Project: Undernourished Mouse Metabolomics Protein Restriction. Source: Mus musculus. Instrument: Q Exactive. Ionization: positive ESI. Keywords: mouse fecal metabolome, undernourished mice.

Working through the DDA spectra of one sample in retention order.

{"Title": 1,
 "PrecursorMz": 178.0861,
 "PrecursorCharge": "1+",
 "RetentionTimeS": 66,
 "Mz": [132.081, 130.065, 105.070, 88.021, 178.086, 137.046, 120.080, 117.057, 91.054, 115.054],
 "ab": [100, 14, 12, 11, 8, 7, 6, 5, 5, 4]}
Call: The ion is C10H12NO2+.
Ranked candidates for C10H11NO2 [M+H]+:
- 1,2,3,4-Tetrahydroisoquinoline-3-carboxylic acid, O=C(O)C1Cc2ccccc2CN1: 19%
- other: 81%
Peak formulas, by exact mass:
- m/z 91.054 C7H7+ loss of C3H5NO2
- m/z 105.070 C8H9+ loss of C2H3NO2
- m/z 120.080 C8H10N+ loss of C2H2O2
- m/z 130.065 C9H8N+ loss of CH4O2
- m/z 132.081 C9H10N+ loss of CH2O2
- m/z 178.086 precursor

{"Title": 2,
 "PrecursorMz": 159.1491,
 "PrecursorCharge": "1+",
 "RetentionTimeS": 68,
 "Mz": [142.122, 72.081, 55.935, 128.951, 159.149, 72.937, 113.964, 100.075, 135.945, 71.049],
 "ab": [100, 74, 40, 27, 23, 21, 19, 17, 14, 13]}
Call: C8H19N2O+; most likely C8H18N2O as [M+H]+. No structure assigned.
Ranked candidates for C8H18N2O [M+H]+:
- putrescine-C4:0, CCCC(=O)NCCCCN: 30%
- other: 70%
Peak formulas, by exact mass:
- m/z 71.049 C4H7O+ loss of C4H12N2
- m/z 72.081 C4H10N+ loss of C4H9NO
- m/z 100.075 C5H10NO+ loss of C3H9N
- m/z 142.122 C8H16NO+ loss of NH3
- m/z 159.149 precursor

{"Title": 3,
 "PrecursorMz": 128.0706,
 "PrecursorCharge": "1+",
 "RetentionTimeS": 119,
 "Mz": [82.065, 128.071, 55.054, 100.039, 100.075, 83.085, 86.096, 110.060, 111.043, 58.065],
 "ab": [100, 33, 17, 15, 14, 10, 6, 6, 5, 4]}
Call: The ion is C6H10NO2+. Likely class: Carboxylic acids and derivatives.
Peak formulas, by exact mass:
- m/z 55.054 C4H7+ loss of C2H3NO2
- m/z 82.065 C5H8N+ loss of CH2O2
- m/z 100.039 C4H6NO2+ loss of C2H4
- m/z 100.075 C5H10NO+ loss of CO
- m/z 110.060 C6H8NO+ loss of H2O
- m/z 111.043 C6H7O2+ loss of NH3
- m/z 128.071 precursor

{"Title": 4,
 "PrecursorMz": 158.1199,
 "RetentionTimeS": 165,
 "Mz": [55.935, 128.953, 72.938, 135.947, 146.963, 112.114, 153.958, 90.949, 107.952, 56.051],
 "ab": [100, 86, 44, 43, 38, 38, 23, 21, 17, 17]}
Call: Unknown.

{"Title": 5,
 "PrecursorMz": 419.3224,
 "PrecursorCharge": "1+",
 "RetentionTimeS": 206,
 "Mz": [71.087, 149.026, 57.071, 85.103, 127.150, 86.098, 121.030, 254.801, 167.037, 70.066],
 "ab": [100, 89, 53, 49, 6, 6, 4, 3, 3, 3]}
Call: Not annotated.

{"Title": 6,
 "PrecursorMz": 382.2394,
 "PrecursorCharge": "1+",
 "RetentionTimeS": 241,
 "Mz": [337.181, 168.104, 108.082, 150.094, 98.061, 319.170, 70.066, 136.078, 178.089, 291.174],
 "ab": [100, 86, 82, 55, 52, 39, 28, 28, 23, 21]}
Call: No annotation.

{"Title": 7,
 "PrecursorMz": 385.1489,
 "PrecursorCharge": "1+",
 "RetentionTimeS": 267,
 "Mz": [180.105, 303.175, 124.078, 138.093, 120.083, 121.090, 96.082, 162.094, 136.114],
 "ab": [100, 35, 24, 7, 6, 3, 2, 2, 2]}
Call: C20H22FN4OS+ fits the precursor and fragments; [M+H]+ of C20H21FN4OS. Structure not assigned.
Peak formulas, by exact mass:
- m/z 120.083 C5H11FNO+

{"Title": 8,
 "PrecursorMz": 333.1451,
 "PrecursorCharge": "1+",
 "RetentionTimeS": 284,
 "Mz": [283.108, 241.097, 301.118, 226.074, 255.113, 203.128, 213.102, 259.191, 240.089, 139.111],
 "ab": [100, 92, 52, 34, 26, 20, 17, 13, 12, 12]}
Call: C17H21N2O5+; most likely C17H20N2O5 as [M+H]+. No structure assigned.
Peak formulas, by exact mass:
- m/z 139.111 C9H15O+ loss of C8H6N2O4
- m/z 213.102 C13H13N2O+ loss of C4H8O4
- m/z 226.074 C13H10N2O2+•
- m/z 240.089 C14H12N2O2+•
- m/z 241.097 C14H13N2O2+ loss of C3H8O3
- m/z 255.113 C15H15N2O2+ loss of C2H6O3
- m/z 283.108 C16H15N2O3+ loss of CH6O2
- m/z 301.118 C16H17N2O4+ loss of CH4O

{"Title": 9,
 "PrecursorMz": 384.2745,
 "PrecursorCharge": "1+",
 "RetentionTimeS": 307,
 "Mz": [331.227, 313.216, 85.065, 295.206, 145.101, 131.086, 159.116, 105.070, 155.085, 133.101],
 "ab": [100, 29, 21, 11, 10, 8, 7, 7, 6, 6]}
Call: C21H38NO5+; most likely C21H34O5 as [M+NH4]+. No structure assigned. Likely class: Steroids and steroid derivatives.
Ranked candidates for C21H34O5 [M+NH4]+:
- CC12CCC(O)CC1CCC1C2C(O)CC2(C)C1CCC2(O)C(=O)CO: 19%
- CC12CCC(O)CC1(O)CCC1C2CCC2(C)C(C(=O)CO)CCC12O: 3%
- other: 78%
Peak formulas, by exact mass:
- m/z 85.065 C5H9O+
- m/z 105.070 C8H9+
- m/z 131.086 C10H11+
- m/z 133.101 C10H13+
- m/z 145.101 C11H13+
- m/z 155.085 C12H11+
- m/z 159.116 C12H15+
- m/z 295.206 C21H27O+ loss of H11NO4
- m/z 313.216 C21H29O2+ loss of H9NO3
- m/z 331.227 C21H31O3+ loss of 2 H2O + NH3

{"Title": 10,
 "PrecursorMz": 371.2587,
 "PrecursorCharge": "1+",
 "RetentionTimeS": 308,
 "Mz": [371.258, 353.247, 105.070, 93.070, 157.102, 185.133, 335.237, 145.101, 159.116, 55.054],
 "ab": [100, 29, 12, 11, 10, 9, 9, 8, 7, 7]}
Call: Level 3: related to the [M+H-2H2O]+ ion of Muricholic acid, CC(CCC(=O)O)C1CCC2C3C(O)C(O)C4CC(O)CCC4(C)C3CCC12C, with -H2 (-2.0157 Da). That gives C24H35O3+. The formula is firmer than the structure.
Peak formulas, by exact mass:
- m/z 55.054 C4H7+
- m/z 93.070 C7H9+
- m/z 105.070 C8H9+
- m/z 145.101 C11H13+
- m/z 157.102 C12H13+
- m/z 159.116 C12H15+
- m/z 185.133 C14H17+ loss of C10H18O3
- m/z 335.237 C24H31O+ loss of 2 H2O
- m/z 353.247 C24H33O2+ loss of H2O
- m/z 371.258 precursor

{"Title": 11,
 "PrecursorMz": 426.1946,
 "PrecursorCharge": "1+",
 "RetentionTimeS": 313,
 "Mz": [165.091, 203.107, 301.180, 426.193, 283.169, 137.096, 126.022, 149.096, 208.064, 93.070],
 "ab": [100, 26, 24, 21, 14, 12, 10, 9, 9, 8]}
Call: The ion is C21H32NO6S+.
Peak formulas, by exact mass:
- m/z 93.070 C7H9+
- m/z 126.022 C2H8NO3S+
- m/z 137.096 C9H13O+
- m/z 149.096 C10H13O+
- m/z 165.091 C10H13O2+
- m/z 203.107 C13H15O2+
- m/z 208.064 C7H14NO4S+
- m/z 283.169 C19H23O2+ loss of C2H9NO4S
- m/z 301.180 C19H25O3+ loss of C2H7NO3S
- m/z 426.193 precursor

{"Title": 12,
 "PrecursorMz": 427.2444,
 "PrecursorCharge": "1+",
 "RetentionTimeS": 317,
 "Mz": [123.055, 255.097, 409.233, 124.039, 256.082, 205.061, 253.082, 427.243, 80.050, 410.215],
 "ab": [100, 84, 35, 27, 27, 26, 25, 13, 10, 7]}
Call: Ion C21H35N2O7+; neutral C21H34N2O7, RDBE 6; structure open.
Peak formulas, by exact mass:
- m/z 80.050 C5H6N+
- m/z 123.055 C6H7N2O+
- m/z 124.039 C6H6NO2+
- m/z 205.061 C10H9N2O3+
- m/z 253.082 C11H13N2O5+ loss of C10H22O2
- m/z 255.097 C11H15N2O5+ loss of C10H20O2
- m/z 256.082 C11H14NO6+ loss of C10H21NO
- m/z 409.233 C21H33N2O6+ loss of H2O
- m/z 427.243 precursor

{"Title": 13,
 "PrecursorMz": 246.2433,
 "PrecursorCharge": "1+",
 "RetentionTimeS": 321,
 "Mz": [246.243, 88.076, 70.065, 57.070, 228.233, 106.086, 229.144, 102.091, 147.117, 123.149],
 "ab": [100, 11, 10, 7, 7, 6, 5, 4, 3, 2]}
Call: The ion is C14H32NO2+.
Peak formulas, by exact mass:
- m/z 57.070 C4H9+ loss of C10H23NO2
- m/z 228.233 C14H30NO+ loss of H2O
- m/z 246.243 precursor

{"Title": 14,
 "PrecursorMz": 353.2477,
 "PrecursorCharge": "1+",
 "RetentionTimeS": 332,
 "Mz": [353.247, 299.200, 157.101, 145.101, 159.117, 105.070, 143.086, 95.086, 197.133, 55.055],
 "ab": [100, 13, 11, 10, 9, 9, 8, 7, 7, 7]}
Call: Tentative composition C24H33O2+. Likely class: Steroids and steroid derivatives. Possibly formed in the source.
Peak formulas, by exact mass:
- m/z 55.055 C4H7+
- m/z 95.086 C7H11+
- m/z 105.070 C8H9+
- m/z 143.086 C11H11+
- m/z 145.101 C11H13+
- m/z 157.101 C12H13+ loss of C12H20O2
- m/z 159.117 C12H15+ loss of C12H18O2
- m/z 197.133 C15H17+ loss of C9H16O2
- m/z 299.200 C20H27O2+ loss of C4H6
- m/z 353.247 precursor

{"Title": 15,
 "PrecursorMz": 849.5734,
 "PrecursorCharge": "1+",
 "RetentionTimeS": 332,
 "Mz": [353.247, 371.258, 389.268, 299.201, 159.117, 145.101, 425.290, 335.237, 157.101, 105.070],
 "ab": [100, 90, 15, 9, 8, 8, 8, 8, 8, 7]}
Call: The ion is C48H81O12+. Likely class: Steroids and steroid derivatives.
Ranked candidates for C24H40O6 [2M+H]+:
- CC(CCC(=O)O)C1CCC2C3C(O)C(O)C4CC(O)CCC4(C)C3CC(O)C12C: 30%
- 1beta-Hydroxycholic acid, CC(CCC(=O)O)C1CCC2C3C(O)CC4CC(O)CC(O)C4(C)C3CC(O)C12C: 7%
- 2b-Hydroxycholate, CC(CCC(=O)O)C1CCC2C3C(O)CC4CC(O)C(O)CC4(C)C3CC(O)C12C: 6%
- CC(CCC(=O)O)C1CCC2C3C(O)CC4(O)CC(O)CCC4(C)C3CC(O)C12C: 4%
- other: 53%
Peak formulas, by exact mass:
- m/z 105.070 C8H9+
- m/z 145.101 C11H13+
- m/z 157.101 C12H13+
- m/z 159.117 C12H15+
- m/z 299.201 C20H27O2+
- m/z 335.237 C24H31O+
- m/z 353.247 C24H33O2+
- m/z 371.258 C24H35O3+
- m/z 389.268 C24H37O4+
- m/z 425.290 C24H41O6+

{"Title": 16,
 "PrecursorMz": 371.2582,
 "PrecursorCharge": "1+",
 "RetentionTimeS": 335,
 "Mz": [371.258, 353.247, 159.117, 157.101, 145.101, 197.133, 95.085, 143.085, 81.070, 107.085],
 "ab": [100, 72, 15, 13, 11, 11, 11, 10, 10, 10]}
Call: The ion is C24H35O3+. Likely class: Steroids and steroid derivatives. Possibly formed in the source.
Peak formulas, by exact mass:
- m/z 81.070 C6H9+
- m/z 95.085 C7H11+
- m/z 107.085 C8H11+
- m/z 143.085 C11H11+
- m/z 145.101 C11H13+
- m/z 157.101 C12H13+
- m/z 159.117 C12H15+
- m/z 197.133 C15H17+ loss of C9H18O3
- m/z 353.247 C24H33O2+ loss of H2O
- m/z 371.258 precursor

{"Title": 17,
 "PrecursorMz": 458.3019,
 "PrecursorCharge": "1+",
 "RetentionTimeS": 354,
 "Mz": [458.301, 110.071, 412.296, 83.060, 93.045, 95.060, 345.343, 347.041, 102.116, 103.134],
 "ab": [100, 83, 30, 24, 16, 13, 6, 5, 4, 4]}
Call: C26H40N3O4+; most likely C26H39N3O4 as [M+H]+. No structure assigned.
Peak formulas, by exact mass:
- m/z 83.060 C4H7N2+
- m/z 93.045 C5H5N2+
- m/z 95.060 C5H7N2+
- m/z 110.071 C5H8N3+
- m/z 412.296 C25H38N3O2+ loss of CH2O2
- m/z 458.301 precursor

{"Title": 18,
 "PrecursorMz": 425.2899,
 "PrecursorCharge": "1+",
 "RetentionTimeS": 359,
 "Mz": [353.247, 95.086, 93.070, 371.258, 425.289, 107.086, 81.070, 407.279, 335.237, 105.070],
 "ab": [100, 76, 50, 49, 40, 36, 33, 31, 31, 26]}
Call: The ion is C24H41O6+. Likely class: Steroids and steroid derivatives.
Peak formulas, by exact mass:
- m/z 81.070 C6H9+
- m/z 93.070 C7H9+
- m/z 95.086 C7H11+
- m/z 105.070 C8H9+
- m/z 107.086 C8H11+
- m/z 335.237 C24H31O+ loss of H10O5
- m/z 353.247 C24H33O2+ loss of H8O4
- m/z 371.258 C24H35O3+ loss of 3 H2O
- m/z 407.279 C24H39O5+ loss of H2O
- m/z 425.289 precursor

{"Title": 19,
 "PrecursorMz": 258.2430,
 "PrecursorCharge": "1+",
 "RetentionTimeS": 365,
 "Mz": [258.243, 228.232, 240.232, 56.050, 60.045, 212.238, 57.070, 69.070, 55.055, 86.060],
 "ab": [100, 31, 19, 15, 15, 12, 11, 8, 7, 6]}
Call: The ion is C15H32NO2+.
Peak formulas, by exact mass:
- m/z 55.055 C4H7+
- m/z 56.050 C3H6N+
- m/z 57.070 C4H9+
- m/z 60.045 C2H6NO+ loss of C13H26O
- m/z 69.070 C5H9+ loss of C10H23NO2
- m/z 86.060 C4H8NO+ loss of C11H24O
- m/z 212.238 C14H30N+ loss of CH2O2
- m/z 228.232 C14H30NO+ loss of CH2O
- m/z 240.232 C15H30NO+ loss of H2O
- m/z 258.243 precursor

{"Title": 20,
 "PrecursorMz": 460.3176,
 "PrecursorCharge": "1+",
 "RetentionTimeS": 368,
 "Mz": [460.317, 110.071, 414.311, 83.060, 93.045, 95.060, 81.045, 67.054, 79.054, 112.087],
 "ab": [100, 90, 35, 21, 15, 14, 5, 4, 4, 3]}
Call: C26H42N3O4+; most likely C26H41N3O4 as [M+H]+. No structure assigned. Likely class: Carboxylic acids and derivatives.
Peak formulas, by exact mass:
- m/z 67.054 C5H7+
- m/z 79.054 C6H7+
- m/z 81.045 C4H5N2+
- m/z 83.060 C4H7N2+
- m/z 93.045 C5H5N2+
- m/z 95.060 C5H7N2+
- m/z 110.071 C5H8N3+
- m/z 414.311 C25H40N3O2+ loss of CH2O2
- m/z 460.317 precursor

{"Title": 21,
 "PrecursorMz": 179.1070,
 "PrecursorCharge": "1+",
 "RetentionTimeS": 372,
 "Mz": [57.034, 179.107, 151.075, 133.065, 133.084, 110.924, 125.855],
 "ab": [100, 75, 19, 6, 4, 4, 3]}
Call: C11H15O2+; most likely C11H14O2 as [M+H]+. No structure assigned.
Ranked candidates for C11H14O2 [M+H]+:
- 1-(4-ethoxyphenyl)propan-1-one, CCOc1ccc(C(=O)CC)cc1: 19%
- 5-phenylvaleric acid, O=C(O)CCCCc1ccccc1: 5%
- other: 76%
Peak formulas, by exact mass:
- m/z 57.034 C3H5O+ loss of C8H10O
- m/z 133.065 C9H9O+ loss of C2H6O
- m/z 151.075 C9H11O2+ loss of C2H4
- m/z 179.107 precursor

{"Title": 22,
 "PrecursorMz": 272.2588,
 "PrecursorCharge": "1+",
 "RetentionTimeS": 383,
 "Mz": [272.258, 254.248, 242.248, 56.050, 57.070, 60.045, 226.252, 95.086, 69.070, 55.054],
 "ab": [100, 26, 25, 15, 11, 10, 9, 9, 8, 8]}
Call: The ion is C16H34NO2+. Likely class: Organooxygen compounds.
Peak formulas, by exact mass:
- m/z 55.054 C4H7+
- m/z 56.050 C3H6N+
- m/z 57.070 C4H9+
- m/z 60.045 C2H6NO+
- m/z 69.070 C5H9+
- m/z 95.086 C7H11+ loss of C9H23NO2
- m/z 226.252 C15H32N+ loss of CH2O2
- m/z 242.248 C15H32NO+ loss of CH2O
- m/z 254.248 C16H32NO+ loss of H2O
- m/z 272.258 precursor

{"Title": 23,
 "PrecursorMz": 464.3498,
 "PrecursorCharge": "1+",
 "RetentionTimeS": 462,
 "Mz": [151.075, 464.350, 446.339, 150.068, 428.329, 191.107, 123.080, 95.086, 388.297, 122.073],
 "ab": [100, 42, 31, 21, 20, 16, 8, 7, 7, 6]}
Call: The ion is C24H51NO5P+. Another ion of the same compound would help confirm this.
Peak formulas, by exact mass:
- m/z 95.086 C7H11+
- m/z 123.080 C8H11O+
- m/z 151.075 C9H11O2+
- m/z 191.107 C12H15O2+
- m/z 388.297 C21H43NO3P+ loss of C3H8O2
- m/z 428.329 C24H47NO3P+ loss of 2 H2O
- m/z 446.339 C24H49NO4P+ loss of H2O
- m/z 464.350 precursor

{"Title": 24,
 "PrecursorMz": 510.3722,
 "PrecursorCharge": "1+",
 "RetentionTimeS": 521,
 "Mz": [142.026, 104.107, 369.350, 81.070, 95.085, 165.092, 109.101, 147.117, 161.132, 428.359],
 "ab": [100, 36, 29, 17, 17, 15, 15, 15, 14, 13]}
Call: The ion is C29H53NO4P+. Likely class: Steroids and steroid derivatives.
Peak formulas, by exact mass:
- m/z 81.070 C6H9+
- m/z 95.085 C7H11+
- m/z 104.107 C5H14NO+
- m/z 109.101 C8H13+
- m/z 142.026 C2H9NO4P+
- m/z 147.117 C11H15+
- m/z 161.132 C12H17+

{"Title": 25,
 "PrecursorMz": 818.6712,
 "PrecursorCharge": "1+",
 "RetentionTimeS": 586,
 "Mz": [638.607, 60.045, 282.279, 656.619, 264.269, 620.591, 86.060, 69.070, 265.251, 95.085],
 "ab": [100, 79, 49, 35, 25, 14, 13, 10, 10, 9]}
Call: C46H92NO10+; most likely C46H91NO10 as [M+H]+. No structure assigned. Likely class: Sphingolipids.
Peak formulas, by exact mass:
- m/z 60.045 C2H6NO+
- m/z 69.070 C5H9+
- m/z 86.060 C4H8NO+
- m/z 95.085 C7H11+
- m/z 264.269 C18H34N+
- m/z 282.279 C18H36NO+
- m/z 620.591 C44H76O+•
- m/z 638.607 C40H80NO4+ loss of C6H12O6
- m/z 656.619 C40H82NO5+ loss of C6H10O5
